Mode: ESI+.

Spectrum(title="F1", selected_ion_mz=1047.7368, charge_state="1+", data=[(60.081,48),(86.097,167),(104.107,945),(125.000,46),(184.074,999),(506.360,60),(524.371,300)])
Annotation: Ion formula C52H109N2O14P2+; adduct and structure open. Likely class: Glycerophospholipids. Observed at 411 s.
Assigned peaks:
  60.081: C3H10N+
  86.097: C5H12N+
  104.107: C5H14NO+
  125.000: C2H6O4P+
  184.074: C5H15NO4P+
  506.360: C26H53NO6P+

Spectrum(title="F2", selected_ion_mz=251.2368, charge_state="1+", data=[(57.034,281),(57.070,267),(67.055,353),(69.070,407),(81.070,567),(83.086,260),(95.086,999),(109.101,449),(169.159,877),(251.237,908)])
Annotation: Ion formula C17H31O+; adduct and structure open. Likely class: Organooxygen compounds. Observed at 412 s.
Assigned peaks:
  57.034: C3H5O+
  57.070: C4H9+
  67.055: C5H7+
  69.070: C5H9+
  81.070: C6H9+
  83.086: C6H11+
  95.086: C7H11+
  109.101: C8H13+
  169.159: C11H21O+ (C6H10 lost)
  251.237: C17H31O+ (precursor)

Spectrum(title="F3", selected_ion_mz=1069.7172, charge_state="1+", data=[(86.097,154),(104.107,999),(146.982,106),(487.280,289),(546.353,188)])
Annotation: Ion formula C52H108N2NaO14P2+; adduct and structure open. Likely class: Glycerophospholipids. Observed at 412 s.
Assigned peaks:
  86.097: C5H12N+
  104.107: C5H14NO+
  146.982: C2H5NaO4P+

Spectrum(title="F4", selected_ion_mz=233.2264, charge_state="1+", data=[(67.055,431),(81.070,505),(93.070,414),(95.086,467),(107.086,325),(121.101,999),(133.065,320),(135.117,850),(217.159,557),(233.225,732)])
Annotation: Ion formula C17H29+; adduct and structure open. Observed at 413 s.
Structure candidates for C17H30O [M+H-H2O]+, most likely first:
  heptadeca-7,9,12-trien-6-ol, CCCCC=CCC=CC=CC(O)CCCCC: 0.08
  C=CCCCCCC(O)C=CC=CCCCCC (in silico): 0.04
  none of these: 0.88
Assigned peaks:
  67.055: C5H7+
  81.070: C6H9+
  93.070: C7H9+
  95.086: C7H11+
  107.086: C8H11+
  121.101: C9H13+
  135.117: C10H15+ (C7H14 lost)
  233.225: C17H29+ (precursor)

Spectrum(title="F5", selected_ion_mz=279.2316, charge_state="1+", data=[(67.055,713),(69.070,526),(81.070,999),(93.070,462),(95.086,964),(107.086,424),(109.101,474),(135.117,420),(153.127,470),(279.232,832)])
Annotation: Ion formula C18H31O2+; adduct and structure open. Observed at 414 s.
Assigned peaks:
  67.055: C5H7+
  69.070: C5H9+
  81.070: C6H9+
  93.070: C7H9+
  95.086: C7H11+
  107.086: C8H11+
  109.101: C8H13+
  135.117: C10H15+
  153.127: C10H17O+
  279.232: C18H31O2+ (precursor)

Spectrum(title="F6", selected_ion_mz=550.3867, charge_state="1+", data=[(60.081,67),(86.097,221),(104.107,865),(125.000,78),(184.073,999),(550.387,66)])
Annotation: [M+H]+ of LPC 20:1, C28H56NO7P (rule-based lipid annotation). Observed at 417 s.
Assigned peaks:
  60.081: C3H10N+
  86.097: C5H12N+
  104.107: C5H14NO+
  125.000: C2H6O4P+
  184.073: C5H15NO4P+
  550.387: C28H57NO7P+ (precursor)

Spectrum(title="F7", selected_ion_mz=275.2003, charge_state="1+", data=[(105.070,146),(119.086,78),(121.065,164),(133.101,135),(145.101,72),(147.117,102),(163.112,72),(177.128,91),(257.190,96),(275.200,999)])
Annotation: Ion formula C18H27O2+; adduct and structure open. Observed at 417 s.
Assigned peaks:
  105.070: C8H9+
  119.086: C9H11+
  121.065: C8H9O+
  133.101: C10H13+
  145.101: C11H13+
  147.117: C11H15+
  163.112: C11H15O+
  177.128: C12H17O+ (C6H10O lost)
  257.190: C18H25O+ (H2O lost)
  275.200: C18H27O2+ (precursor)

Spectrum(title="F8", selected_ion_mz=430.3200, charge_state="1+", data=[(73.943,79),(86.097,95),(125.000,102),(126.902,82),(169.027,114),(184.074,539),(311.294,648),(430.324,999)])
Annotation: Unassigned. Observed at 418 s.

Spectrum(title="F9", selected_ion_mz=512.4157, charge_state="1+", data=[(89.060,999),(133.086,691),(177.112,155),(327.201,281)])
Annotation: Ion C26H58NO8+, likely [M+NH4]+ of C26H54O8; structure open. Likely class: Organooxygen compounds. Observed at 419 s.
Structure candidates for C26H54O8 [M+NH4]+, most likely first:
  Dodecylheptaglycol, CCCCCCCCCCCCOCCOCCOCCOCCOCCOCCOCCO: 0.30
  CCCCCCCCCCC(C)OCCOCCOCCOCCOCCOCCOCCO (in silico): 0.05
  none of these: 0.65
Assigned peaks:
  89.060: C4H9O2+
  133.086: C6H13O3+
  177.112: C8H17O4+
  327.201: C14H31O8+

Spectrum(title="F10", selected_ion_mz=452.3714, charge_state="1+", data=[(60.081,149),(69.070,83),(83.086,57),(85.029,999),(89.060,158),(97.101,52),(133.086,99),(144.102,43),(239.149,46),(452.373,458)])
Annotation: Ion formula C27H50NO4+; adduct and structure open. Observed at 419 s.
Assigned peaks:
  60.081: C3H10N+
  69.070: C5H9+
  83.086: C6H11+
  85.029: C4H5O2+
  97.101: C7H13+
  144.102: C7H14NO2+
  452.373: C27H50NO4+ (precursor)

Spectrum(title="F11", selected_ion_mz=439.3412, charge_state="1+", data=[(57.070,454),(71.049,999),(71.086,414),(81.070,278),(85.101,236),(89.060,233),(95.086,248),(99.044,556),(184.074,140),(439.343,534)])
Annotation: Ion formula C26H47O5+; adduct and structure open. Observed at 419 s.
Assigned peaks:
  57.070: C4H9+
  71.049: C4H7O+
  71.086: C5H11+
  81.070: C6H9+
  85.101: C6H13+
  95.086: C7H11+
  99.044: C5H7O2+
  184.074: C9H12O4+•
  439.343: C26H47O5+ (precursor)

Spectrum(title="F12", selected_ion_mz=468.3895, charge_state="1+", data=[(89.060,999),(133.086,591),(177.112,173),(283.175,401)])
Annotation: Ion C24H54NO7+, likely [M+NH4]+ of C24H50O7; structure open. Observed at 420 s.
Structure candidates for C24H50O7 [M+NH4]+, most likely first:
  Hexaethylene glycol monododecyl ether, CCCCCCCCCCCCOCCOCCOCCOCCOCCOCCO: 0.15
  CCCCCCCCCCC(C)OCCOCCOCCOCCOCCOCCO (in silico): 0.05
  CCCCCCCC(CCCC)OCCOCCOCCOCCOCCOCCO: 0.04
  none of these: 0.76
Assigned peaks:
  283.175: C12H27O7+

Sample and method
Organism or sample type: Mus musculus
MS platform: Q Exactive
Preparation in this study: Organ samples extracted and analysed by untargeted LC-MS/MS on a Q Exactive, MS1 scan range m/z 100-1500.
Sample: material: thymus; sex: female
Study: ABX 3D Mouse Plates 22-28
